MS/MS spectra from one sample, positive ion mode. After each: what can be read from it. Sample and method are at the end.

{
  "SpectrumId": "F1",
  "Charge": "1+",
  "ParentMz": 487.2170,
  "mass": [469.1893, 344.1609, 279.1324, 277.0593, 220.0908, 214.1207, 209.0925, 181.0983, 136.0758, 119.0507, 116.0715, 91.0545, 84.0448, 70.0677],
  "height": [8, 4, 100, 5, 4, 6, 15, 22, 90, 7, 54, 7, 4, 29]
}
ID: C24H31N4O7+; most likely C24H30N4O7 as [M+H]+. No structure assigned. Class: Polypeptides. Confidence 0.99. Retention time: 7.9 min.
Structure candidates for C24H30N4O7 [M+H]+, most likely first: O=C1CCC(C(=O)N2CCCC2C(=O)NC(Cc2ccc(O)cc2)C(=O)N2CCCC2C(=O)O)N1 (in silico), p=0.14; other, p=0.86
Peaks: 84.0448 = C4H6NO+; 91.0545 = C7H7+; 116.0715 = C5H10NO2+; 136.0758 = C8H10NO+; 181.0983 = C9H13N2O2+; 209.0925 = C10H13N2O3+; 344.1609 = C18H22N3O4+

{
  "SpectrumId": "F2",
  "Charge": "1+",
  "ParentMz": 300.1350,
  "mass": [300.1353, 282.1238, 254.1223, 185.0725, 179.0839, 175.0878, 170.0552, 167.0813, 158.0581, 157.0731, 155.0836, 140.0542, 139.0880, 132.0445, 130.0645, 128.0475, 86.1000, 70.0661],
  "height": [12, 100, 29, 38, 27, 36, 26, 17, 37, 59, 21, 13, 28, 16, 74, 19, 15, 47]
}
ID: C16H18N3O3+; most likely C16H17N3O3 as [M+H]+. No structure assigned. Confidence 0.94. Retention time: 8.0 min.
Structure candidates for C16H17N3O3 [M+H]+, most likely first: O=C1C2CC3(O)c4ccccc4NC3N2C(=O)C2CCCN12, p=0.52; other, p=0.48
Peaks: 70.0661 = C4H8N+; 130.0645 = C9H8N+; 132.0445 = C8H6NO+; 139.0880 = C7H11N2O+; 167.0813 = C8H11N2O2+; 175.0878 = C10H11N2O+; 185.0725 = C11H9N2O+; 282.1238 = C16H16N3O2+ (loss of H2O); 300.1353 = C16H18N3O3+ (precursor)

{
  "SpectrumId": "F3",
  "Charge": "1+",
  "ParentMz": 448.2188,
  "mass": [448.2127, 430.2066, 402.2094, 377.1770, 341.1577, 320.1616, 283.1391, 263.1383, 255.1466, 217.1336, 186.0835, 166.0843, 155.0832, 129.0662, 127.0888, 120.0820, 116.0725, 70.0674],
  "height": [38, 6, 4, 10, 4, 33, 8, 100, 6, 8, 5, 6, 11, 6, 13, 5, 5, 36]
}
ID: C21H30N5O6+; most likely C21H29N5O6 as [M+H]+. No structure assigned. Class: Polypeptides. Confidence 0.97. Retention time: 8.0 min.
Structure candidates for C21H29N5O6 [M+H]+, most likely first: CC(N)C(=O)NCC(=O)NCC(=O)N1CCCC1C(=O)NC(Cc1ccccc1)C(=O)O (in silico), p=0.16; other, p=0.84
Peaks: 120.0820 = C8H10N+; 129.0662 = C5H9N2O2+; 217.1336 = C13H17N2O+; 255.1466 = C11H19N4O3+; 283.1391 = C12H19N4O4+; 320.1616 = C16H22N3O4+; 430.2066 = C21H28N5O5+ (loss of H2O)

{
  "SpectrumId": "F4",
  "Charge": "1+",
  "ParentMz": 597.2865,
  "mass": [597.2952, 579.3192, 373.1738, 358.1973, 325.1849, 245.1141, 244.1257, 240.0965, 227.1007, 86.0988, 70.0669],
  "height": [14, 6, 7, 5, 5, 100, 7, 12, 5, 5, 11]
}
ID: C26H41N6O10+; most likely C26H40N6O10 as [M+H]+. No structure assigned. Class: Polypeptides. Confidence 0.96. Retention time: 8.0 min.
Structure candidates for C26H40N6O10 [M+H]+, most likely first: CCC(C)C(NC(=O)C(CCC(N)=O)NC(=O)C1CCC(=O)N1)C(=O)N1CCCC1C(=O)NC(CCC(=O)O)C(=O)O (in silico), p=0.15; other, p=0.85
Peaks: 244.1257 = C5H18N5O6+; 358.1973 = C16H28N3O6+; 373.1738 = C15H25N4O7+; 597.2952 = C26H41N6O10+ (precursor)

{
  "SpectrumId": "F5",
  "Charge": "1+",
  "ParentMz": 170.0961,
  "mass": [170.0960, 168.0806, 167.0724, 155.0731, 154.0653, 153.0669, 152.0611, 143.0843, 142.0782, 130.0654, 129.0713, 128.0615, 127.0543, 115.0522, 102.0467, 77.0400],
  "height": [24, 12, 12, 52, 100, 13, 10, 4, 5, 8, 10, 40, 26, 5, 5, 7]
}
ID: Composition C12H12N+; not identified further. Confidence 1.00. Retention time: 8.0 min.
Peaks: 127.0543 = C10H7+ (loss of C2H5N); 128.0615 = C10H8+•; 129.0713 = C10H9+ (loss of C2H3N); 154.0653 = C11H8N+ (loss of CH4); 155.0731 = C11H9N+•; 170.0960 = C12H12N+ (precursor)

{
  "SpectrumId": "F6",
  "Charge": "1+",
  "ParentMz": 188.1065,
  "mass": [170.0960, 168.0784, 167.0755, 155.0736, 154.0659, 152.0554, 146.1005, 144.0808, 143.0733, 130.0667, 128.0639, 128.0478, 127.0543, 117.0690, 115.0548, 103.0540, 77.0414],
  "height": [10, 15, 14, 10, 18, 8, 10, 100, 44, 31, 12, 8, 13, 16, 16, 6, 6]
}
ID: C12H14NO+; most likely C12H13NO as [M+H]+. No structure assigned. Class: Indoles and derivatives. Confidence 0.95. Retention time: 8.0 min.
Peaks: 103.0540 = C8H7+ (loss of C4H7NO); 115.0548 = C9H7+ (loss of C3H7NO); 127.0543 = C10H7+ (loss of C2H7NO); 143.0733 = C10H9N+•; 144.0808 = C10H10N+ (loss of C2H4O); 154.0659 = C11H8N+ (loss of CH6O); 155.0736 = C11H9N+•; 170.0960 = C12H12N+ (loss of H2O)

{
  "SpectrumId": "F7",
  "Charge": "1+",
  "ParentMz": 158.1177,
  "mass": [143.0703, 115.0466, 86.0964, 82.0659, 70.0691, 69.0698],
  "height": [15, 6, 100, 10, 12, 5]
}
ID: Composition C8H16NO2+; not identified further. Possibly formed in the source. Confidence 1.00. Retention time: 8.1 min.
Peaks: 69.0698 = C5H9+ (loss of C3H7NO2); 82.0659 = C5H8N+ (loss of C3H8O2); 86.0964 = C5H12N+ (loss of C3H4O2)

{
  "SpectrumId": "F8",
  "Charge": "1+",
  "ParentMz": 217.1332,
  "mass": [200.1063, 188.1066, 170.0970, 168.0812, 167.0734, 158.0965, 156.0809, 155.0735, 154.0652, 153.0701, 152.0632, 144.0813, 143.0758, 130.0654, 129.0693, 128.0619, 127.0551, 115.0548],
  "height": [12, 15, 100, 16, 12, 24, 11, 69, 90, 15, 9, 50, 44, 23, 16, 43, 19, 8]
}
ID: Composition C13H17N2O+; not identified further. Confidence 1.00. Retention time: 8.1 min.
Peaks: 115.0548 = C9H7+; 127.0551 = C10H7+ (loss of C3H10N2O); 128.0619 = C10H8+•; 129.0693 = C10H9+ (loss of C3H8N2O); 130.0654 = C9H8N+ (loss of C4H9NO); 144.0813 = C10H10N+ (loss of C3H7NO); 153.0701 = C12H9+ (loss of CH8N2O); 154.0652 = C11H8N+ (loss of C2H9NO); 155.0735 = C11H9N+•; 156.0809 = C11H10N+ (loss of C2H7NO); 158.0965 = C11H12N+ (loss of C2H5NO); 167.0734 = C12H9N+•; 168.0812 = C12H10N+ (loss of CH7NO); 170.0970 = C12H12N+ (loss of CH5NO); 188.1066 = C12H14NO+ (loss of CH3N); 200.1063 = C13H14NO+ (loss of NH3)

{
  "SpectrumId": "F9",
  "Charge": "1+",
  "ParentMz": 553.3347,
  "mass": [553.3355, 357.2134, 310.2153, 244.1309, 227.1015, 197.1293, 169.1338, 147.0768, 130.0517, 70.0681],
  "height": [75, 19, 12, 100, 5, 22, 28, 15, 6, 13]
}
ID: C26H45N6O7+; most likely C26H44N6O7 as [M+H]+. No structure assigned. Class: Polypeptides. Confidence 1.00. Retention time: 8.2 min.
Peaks: 147.0768 = C5H11N2O3+; 169.1338 = C9H17N2O+; 197.1293 = C10H17N2O2+; 244.1309 = C10H18N3O4+; 357.2134 = C16H29N4O5+; 553.3355 = C26H45N6O7+ (precursor)

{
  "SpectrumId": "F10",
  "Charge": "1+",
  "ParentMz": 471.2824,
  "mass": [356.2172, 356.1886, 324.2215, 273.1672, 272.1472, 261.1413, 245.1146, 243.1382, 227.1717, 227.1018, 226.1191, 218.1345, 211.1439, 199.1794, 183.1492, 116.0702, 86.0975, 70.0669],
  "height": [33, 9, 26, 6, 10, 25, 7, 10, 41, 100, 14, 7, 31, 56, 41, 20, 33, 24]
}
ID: C22H39N4O7+; most likely C22H38N4O7 as [M+H]+. No structure assigned. Confidence 0.93. Retention time: 8.2 min.
Peaks: 86.0975 = C5H12N+; 116.0702 = C5H10NO2+; 183.1492 = C10H19N2O+; 211.1439 = C11H19N2O2+; 226.1191 = C10H16N3O3+; 227.1018 = C10H15N2O4+; 243.1382 = C16H19O2+; 245.1146 = C10H17N2O5+; 272.1472 = C8H22N3O7+; 324.2215 = C21H28N2O+•; 356.1886 = C21H26NO4+; 356.2172 = C17H30N3O5+

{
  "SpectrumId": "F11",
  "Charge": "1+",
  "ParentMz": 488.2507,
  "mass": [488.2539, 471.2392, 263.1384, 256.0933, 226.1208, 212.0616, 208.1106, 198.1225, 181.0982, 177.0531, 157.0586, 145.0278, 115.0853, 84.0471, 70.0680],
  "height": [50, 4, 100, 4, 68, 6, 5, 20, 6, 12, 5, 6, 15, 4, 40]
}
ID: C24H34N5O6+; most likely C24H33N5O6 as [M+H]+. No structure assigned. Class: Polypeptides. Confidence 0.97. Retention time: 8.2 min.
Structure candidates for C24H33N5O6 [M+H]+, most likely first: NC(=O)CCC(NC(=O)C1CCCN1)C(=O)N1CCCC1C(=O)NC(Cc1ccccc1)C(=O)O (in silico), p=0.12; other, p=0.88
Peaks: 177.0531 = C8H7N3O2+•; 181.0982 = C9H13N2O2+; 256.0933 = C10H14N3O5+; 488.2539 = C24H34N5O6+ (precursor)

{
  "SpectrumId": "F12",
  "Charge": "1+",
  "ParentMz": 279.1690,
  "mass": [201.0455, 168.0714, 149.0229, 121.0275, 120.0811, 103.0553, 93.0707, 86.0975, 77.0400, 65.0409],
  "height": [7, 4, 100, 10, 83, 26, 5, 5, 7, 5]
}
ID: C15H23N2O3+; most likely C15H22N2O3 as [M+H]+. No structure assigned. Class: Carboxylic acids and derivatives. Confidence 0.99. Retention time: 8.2 min.
Structure candidates for C15H22N2O3 [M+H]+, most likely first: H-Leu-Phe-OH, CC(C)CC(N)C(=O)NC(Cc1ccccc1)C(=O)O, p=0.05; H-Phe-Leu-OH, CC(C)CC(NC(=O)C(N)Cc1ccccc1)C(=O)O, p=0.05; other, p=0.90
Peaks: 86.0975 = C5H12N+; 93.0707 = C7H9+; 103.0553 = C8H7+; 120.0811 = C8H10N+; 149.0229 = C8H5O3+

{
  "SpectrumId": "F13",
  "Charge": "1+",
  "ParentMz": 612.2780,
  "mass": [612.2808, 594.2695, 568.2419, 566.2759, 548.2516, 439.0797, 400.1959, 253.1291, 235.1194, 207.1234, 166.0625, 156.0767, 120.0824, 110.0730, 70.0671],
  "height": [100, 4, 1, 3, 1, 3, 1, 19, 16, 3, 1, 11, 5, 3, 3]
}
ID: C29H38N7O8+; most likely C29H37N7O8 as [M+H]+. No structure assigned. Confidence 0.99. Retention time: 8.2 min.
Peaks: 156.0767 = C6H10N3O2+; 166.0625 = C7H8N3O2+; 439.0797 = C19H13N5O8+•; 566.2759 = C28H36N7O6+ (loss of CH2O2); 568.2419 = C28H34N5O8+ (loss of CH4N2); 594.2695 = C29H36N7O7+ (loss of H2O); 612.2808 = C29H38N7O8+ (precursor)

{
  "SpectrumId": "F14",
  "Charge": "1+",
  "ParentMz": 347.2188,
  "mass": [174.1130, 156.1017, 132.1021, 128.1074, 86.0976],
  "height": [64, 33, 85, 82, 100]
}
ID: Composition C16H31N2O6+; not identified further. Class: Carboxylic acids and derivatives. Confidence 1.00. Retention time: 8.3 min.
Peaks: 86.0976 = C5H12N+; 128.1074 = C7H14NO+; 132.1021 = C6H14NO2+; 156.1017 = C8H14NO2+; 174.1130 = C8H16NO3+

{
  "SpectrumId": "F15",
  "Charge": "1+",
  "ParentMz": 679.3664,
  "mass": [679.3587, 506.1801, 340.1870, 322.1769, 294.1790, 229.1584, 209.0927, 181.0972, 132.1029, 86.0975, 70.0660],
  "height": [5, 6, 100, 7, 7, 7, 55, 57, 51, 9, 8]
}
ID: Composition C32H51N6O10+; not identified further. Class: Polypeptides. Confidence 0.98. Retention time: 8.3 min.
Peaks: 70.0660 = C4H8N+; 86.0975 = C5H12N+; 132.1029 = C6H14NO2+; 181.0972 = C9H13N2O2+; 209.0927 = C10H13N2O3+; 229.1584 = C16H21O+; 294.1790 = C10H24N5O5+; 322.1769 = C16H24N3O4+; 340.1870 = C16H26N3O5+; 506.1801 = C23H28N3O10+

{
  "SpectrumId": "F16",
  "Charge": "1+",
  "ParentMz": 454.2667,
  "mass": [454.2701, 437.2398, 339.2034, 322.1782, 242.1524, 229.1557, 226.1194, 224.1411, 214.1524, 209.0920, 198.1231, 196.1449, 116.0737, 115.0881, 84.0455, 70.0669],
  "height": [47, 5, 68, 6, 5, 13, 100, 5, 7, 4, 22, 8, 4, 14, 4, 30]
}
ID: C21H36N5O6+; most likely C21H35N5O6 as [M+H]+. No structure assigned. Class: Polypeptides. Confidence 0.98. Retention time: 8.3 min.
Structure candidates for C21H35N5O6 [M+H]+, most likely first: CCC(C)C(NC(=O)C(CCC(N)=O)NC(=O)C1CCCN1)C(=O)N1CCCC1C(=O)O (in silico), p=0.06; CC(C)CC(NC(=O)C(CCC(N)=O)NC(=O)C1CCCN1)C(=O)N1CCCC1C(=O)O (in silico), p=0.06; other, p=0.88
Peaks: 84.0455 = C4H6NO+; 115.0881 = C5H11N2O+; 196.1449 = C10H18N3O+; 198.1231 = C9H16N3O2+; 209.0920 = C10H13N2O3+; 226.1194 = C10H16N3O3+; 229.1557 = C11H21N2O3+; 322.1782 = C16H24N3O4+; 339.2034 = C16H27N4O4+; 437.2398 = C21H33N4O6+ (loss of NH3); 454.2701 = C21H36N5O6+ (precursor)

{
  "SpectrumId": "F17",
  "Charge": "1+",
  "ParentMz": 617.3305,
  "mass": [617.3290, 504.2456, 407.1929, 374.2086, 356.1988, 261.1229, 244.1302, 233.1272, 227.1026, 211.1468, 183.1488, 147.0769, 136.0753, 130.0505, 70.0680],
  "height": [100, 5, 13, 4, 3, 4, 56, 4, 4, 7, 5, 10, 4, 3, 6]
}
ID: C30H45N6O8+; most likely C30H44N6O8 as [M+H]+. No structure assigned. Class: Polypeptides. Confidence 0.99. Retention time: 8.4 min.
Peaks: 130.0505 = C5H8NO3+; 136.0753 = C8H10NO+; 147.0769 = C5H11N2O3+; 183.1488 = C10H19N2O+; 227.1026 = C10H15N2O4+; 244.1302 = C10H18N3O4+; 356.1988 = C20H26N3O3+; 374.2086 = C20H28N3O4+; 407.1929 = C19H27N4O6+; 504.2456 = C24H34N5O7+; 617.3290 = C30H45N6O8+ (precursor)

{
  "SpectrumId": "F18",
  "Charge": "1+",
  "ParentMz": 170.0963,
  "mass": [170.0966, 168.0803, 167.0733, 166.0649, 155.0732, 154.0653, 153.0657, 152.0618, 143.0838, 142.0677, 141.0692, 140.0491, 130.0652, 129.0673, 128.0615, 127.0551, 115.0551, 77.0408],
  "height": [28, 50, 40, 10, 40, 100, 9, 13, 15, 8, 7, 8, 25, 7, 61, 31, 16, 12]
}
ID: Composition C12H12N+; not identified further. Confidence 1.00. Retention time: 8.5 min.
Peaks: 115.0551 = C9H7+ (loss of C3H5N); 127.0551 = C10H7+ (loss of C2H5N); 128.0615 = C10H8+•; 130.0652 = C9H8N+ (loss of C3H4); 140.0491 = C10H6N+ (loss of C2H6); 141.0692 = C11H9+ (loss of CH3N); 152.0618 = C12H8+•; 154.0653 = C11H8N+ (loss of CH4); 155.0732 = C11H9N+•; 170.0966 = C12H12N+ (precursor)

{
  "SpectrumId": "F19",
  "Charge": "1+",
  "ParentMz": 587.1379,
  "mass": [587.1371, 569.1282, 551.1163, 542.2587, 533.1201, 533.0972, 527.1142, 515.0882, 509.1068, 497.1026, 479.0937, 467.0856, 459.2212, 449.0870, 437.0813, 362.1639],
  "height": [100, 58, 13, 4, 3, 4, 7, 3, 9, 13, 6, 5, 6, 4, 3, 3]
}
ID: Schaftoside, O=c1cc(-c2ccc(O)cc2)oc2c(C3OCC(O)C(O)C3O)c(O)c(C3OC(CO)C(O)C(O)C3O)c(O)c12 or a close isomer (C26H28O14, [M+Na]+). Class: Flavonoids. Confidence 0.92. Retention time: 8.5 min.
Structure candidates for C26H28O14 [M+Na]+, most likely first: Schaftoside, O=c1cc(-c2ccc(O)cc2)oc2c(C3OCC(O)C(O)C3O)c(O)c(C3OC(CO)C(O)C(O)C3O)c(O)c12, p=0.30; Isoschaftoside, O=c1cc(-c2ccc(O)cc2)oc2c(C3OC(CO)C(O)C(O)C3O)c(O)c(C3OCC(O)C(O)C3O)c(O)c12, p=0.11; COc1ccc(-c2cc(=O)c3c(O)c(C4OCC(O)C(O)C4O)c(O)c(C4OCC(O)C(O)C4O)c3o2)cc1O, p=0.03; other, p=0.56
Peaks: 467.0856 = C20H19O13+; 479.0937 = C23H20NaO10+; 527.1142 = C24H24NaO12+ (loss of C2H4O2); 569.1282 = C26H26NaO13+ (loss of H2O); 587.1371 = C26H28NaO14+ (precursor)

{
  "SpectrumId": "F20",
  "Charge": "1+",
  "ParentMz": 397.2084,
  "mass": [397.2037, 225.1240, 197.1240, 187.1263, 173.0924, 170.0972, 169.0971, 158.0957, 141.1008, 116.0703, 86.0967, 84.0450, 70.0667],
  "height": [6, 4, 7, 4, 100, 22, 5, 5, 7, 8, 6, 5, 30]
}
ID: C18H29N4O6+; most likely C18H28N4O6 as [M+H]+. No structure assigned. Class: Polypeptides. Confidence 0.93. Retention time: 8.6 min.
Peaks: 84.0450 = C4H6NO+; 86.0967 = C5H12N+; 116.0703 = C5H10NO2+; 158.0957 = C11H12N+; 169.0971 = C8H13N2O2+; 170.0972 = C12H12N+; 173.0924 = C7H13N2O3+; 197.1240 = C5H17N4O4+; 225.1240 = C11H17N2O3+

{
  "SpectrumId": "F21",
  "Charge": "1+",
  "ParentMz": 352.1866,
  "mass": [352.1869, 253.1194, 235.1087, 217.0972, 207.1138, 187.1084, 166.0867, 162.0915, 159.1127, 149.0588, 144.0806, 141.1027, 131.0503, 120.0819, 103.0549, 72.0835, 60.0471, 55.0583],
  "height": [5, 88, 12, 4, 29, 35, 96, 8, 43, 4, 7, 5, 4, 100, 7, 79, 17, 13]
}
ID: Composition C17H26N3O5+; not identified further. Class: Polypeptides. Confidence 1.00. Retention time: 8.6 min.
Peaks: 103.0549 = C8H7+; 120.0819 = C8H10N+; 131.0503 = C9H7O+; 141.1027 = C7H13N2O+; 144.0806 = C10H10N+; 159.1127 = C7H15N2O2+; 162.0915 = C10H12NO+; 166.0867 = C9H12NO2+; 187.1084 = C8H15N2O3+; 207.1138 = C11H15N2O2+; 217.0972 = C12H13N2O2+; 235.1087 = C12H15N2O3+; 253.1194 = C12H17N2O4+ (loss of C5H9NO); 352.1869 = C17H26N3O5+ (precursor)

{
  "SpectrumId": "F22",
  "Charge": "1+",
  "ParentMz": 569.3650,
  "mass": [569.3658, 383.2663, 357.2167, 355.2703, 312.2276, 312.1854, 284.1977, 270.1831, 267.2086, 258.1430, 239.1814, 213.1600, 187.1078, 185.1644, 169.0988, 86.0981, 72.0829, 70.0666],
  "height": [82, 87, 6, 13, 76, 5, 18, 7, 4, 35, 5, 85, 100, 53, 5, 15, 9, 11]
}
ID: C27H49N6O7+; most likely C27H48N6O7 as [M+H]+. No structure assigned. Class: Polypeptides. Confidence 0.99. Retention time: 8.7 min.
Peaks: 169.0988 = C8H13N2O2+; 185.1644 = C10H21N2O+; 187.1078 = C8H15N2O3+; 213.1600 = C11H21N2O2+; 239.1814 = C18H23+; 258.1430 = C6H20N5O6+; 267.2086 = C15H27N2O2+; 270.1831 = C13H24N3O3+; 284.1977 = C14H26N3O3+; 355.2703 = C18H35N4O3+; 383.2663 = C19H35N4O4+; 569.3658 = C27H49N6O7+ (precursor)

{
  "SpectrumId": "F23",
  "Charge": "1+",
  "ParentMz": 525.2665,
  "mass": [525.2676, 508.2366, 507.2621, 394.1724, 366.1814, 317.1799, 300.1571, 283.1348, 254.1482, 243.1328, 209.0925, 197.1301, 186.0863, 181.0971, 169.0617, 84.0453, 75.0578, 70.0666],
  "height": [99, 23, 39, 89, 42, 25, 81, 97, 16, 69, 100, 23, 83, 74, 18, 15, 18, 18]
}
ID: C23H37N6O8+; most likely C23H36N6O8 as [M+H]+. No structure assigned. Class: Polypeptides. Confidence 0.98. Retention time: 8.7 min.
Peaks: 84.0453 = C4H6NO+; 169.0617 = C7H9N2O3+; 181.0971 = C9H13N2O2+; 197.1301 = C10H17N2O2+; 209.0925 = C10H13N2O3+; 243.1328 = C9H17N5O3+•; 300.1571 = C13H22N3O5+; 317.1799 = C8H25N6O7+; 366.1814 = C21H24N3O3+; 394.1724 = C17H24N5O6+; 525.2676 = C23H37N6O8+ (precursor)

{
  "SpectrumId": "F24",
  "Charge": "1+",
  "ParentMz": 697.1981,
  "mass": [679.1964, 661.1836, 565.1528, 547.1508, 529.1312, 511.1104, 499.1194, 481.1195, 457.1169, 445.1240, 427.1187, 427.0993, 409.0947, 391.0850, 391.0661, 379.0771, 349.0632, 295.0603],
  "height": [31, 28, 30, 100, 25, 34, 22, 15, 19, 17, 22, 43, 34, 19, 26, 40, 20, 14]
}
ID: C31H37O18+; most likely C31H36O18 as [M+H]+. No structure assigned. Class: Flavonoids. Confidence 0.99. Retention time: 8.8 min.
Peaks: 295.0603 = C17H11O5+; 349.0632 = C9H17O14+; 391.0661 = C18H15O10+; 409.0947 = C22H17O8+; 481.1195 = C18H25O15+; 511.1104 = C22H23O14+; 547.1508 = C19H31O18+; 565.1528 = C26H29O14+

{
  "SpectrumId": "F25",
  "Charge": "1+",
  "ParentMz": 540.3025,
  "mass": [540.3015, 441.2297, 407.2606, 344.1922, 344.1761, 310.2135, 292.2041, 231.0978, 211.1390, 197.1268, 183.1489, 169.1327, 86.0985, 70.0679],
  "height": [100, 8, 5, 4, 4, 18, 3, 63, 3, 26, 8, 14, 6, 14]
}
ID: C25H42N5O8+; most likely C25H41N5O8 as [M+H]+. No structure assigned. Confidence 0.94. Retention time: 8.8 min.
Peaks: 183.1489 = C10H19N2O+; 197.1268 = C8H15N5O+•; 231.0978 = C9H15N2O5+; 310.2135 = C16H28N3O3+; 344.1761 = C10H26N5O8+; 344.1922 = C14H26N5O5+; 441.2297 = C24H31N3O5+•; 540.3015 = C25H42N5O8+ (precursor)

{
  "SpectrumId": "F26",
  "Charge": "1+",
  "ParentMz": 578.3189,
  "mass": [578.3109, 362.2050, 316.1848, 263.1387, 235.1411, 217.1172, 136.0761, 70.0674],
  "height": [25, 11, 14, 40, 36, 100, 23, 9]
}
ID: C28H44N5O8+; most likely C28H43N5O8 as [M+H]+. No structure assigned. Class: Polypeptides. Confidence 0.98. Retention time: 8.8 min.
Structure candidates for C28H43N5O8 [M+H]+, most likely first: CC(C)C(NC(=O)C(N)Cc1ccc(O)cc1)C(=O)NC(C(=O)N1CCCC1C(=O)NC(C(=O)O)C(C)O)C(C)C (in silico), p=0.16; other, p=0.84
Peaks: 136.0761 = C8H10NO+; 235.1411 = C8H19N4O4+; 263.1387 = C14H19N2O3+; 316.1848 = C9H26N5O7+; 362.2050 = C14H28N5O6+

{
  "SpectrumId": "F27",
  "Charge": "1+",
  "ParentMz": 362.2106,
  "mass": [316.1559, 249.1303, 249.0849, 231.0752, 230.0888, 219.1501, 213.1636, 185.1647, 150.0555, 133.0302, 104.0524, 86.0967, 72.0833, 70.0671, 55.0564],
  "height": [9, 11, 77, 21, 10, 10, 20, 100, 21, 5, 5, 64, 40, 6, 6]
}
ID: C16H32N3O4S+; most likely C16H31N3O4S as [M+H]+. No structure assigned. Confidence 0.93. Retention time: 8.9 min.
Peaks: 86.0967 = C5H12N+; 104.0524 = C4H10NS+; 150.0555 = C8H8NO2+; 185.1647 = C10H21N2O+; 219.1501 = C13H19N2O+; 230.0888 = C13H14N2S+•

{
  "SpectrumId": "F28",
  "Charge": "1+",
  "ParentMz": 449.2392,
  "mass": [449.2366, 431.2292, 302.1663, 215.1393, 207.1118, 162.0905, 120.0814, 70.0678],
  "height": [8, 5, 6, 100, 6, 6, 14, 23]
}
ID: C22H33N4O6+; most likely C22H32N4O6 as [M+H]+. No structure assigned. Class: Polypeptides. Confidence 0.96. Retention time: 8.9 min.
Structure candidates for C22H32N4O6 [M+H]+, most likely first: CC(C)C(NC(=O)C1CCCN1C(=O)C(CO)NC(=O)C(N)Cc1ccccc1)C(=O)O (in silico), p=0.17; CC(C)C(NC(=O)C1CCCN1C(=O)C(Cc1ccccc1)NC(=O)C(N)CO)C(=O)O (in silico), p=0.03; other, p=0.80
Peaks: 120.0814 = C8H10N+; 215.1393 = C10H19N2O3+; 302.1663 = C20H20N3+; 431.2292 = C22H31N4O5+ (loss of H2O); 449.2366 = C22H33N4O6+ (precursor)

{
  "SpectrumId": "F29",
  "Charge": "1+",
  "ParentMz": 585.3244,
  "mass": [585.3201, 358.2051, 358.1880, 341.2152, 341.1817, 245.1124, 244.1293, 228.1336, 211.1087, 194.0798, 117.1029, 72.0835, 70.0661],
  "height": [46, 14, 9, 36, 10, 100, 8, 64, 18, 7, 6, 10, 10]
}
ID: C26H45N6O9+; most likely C26H44N6O9 as [M+H]+. No structure assigned. Class: Polypeptides. Confidence 0.97. Retention time: 8.9 min.
Peaks: 70.0661 = C4H8N+; 117.1029 = C5H13N2O+; 211.1087 = C10H15N2O3+; 244.1293 = C10H18N3O4+; 341.2152 = C11H29N6O6+; 358.1880 = C17H28NO7+; 585.3201 = C26H45N6O9+ (precursor)

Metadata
Source given for the study: vinegar
MS platform: Agilent 5977B,  TripleTOF5600
This injection: material: commercial vinegar
Data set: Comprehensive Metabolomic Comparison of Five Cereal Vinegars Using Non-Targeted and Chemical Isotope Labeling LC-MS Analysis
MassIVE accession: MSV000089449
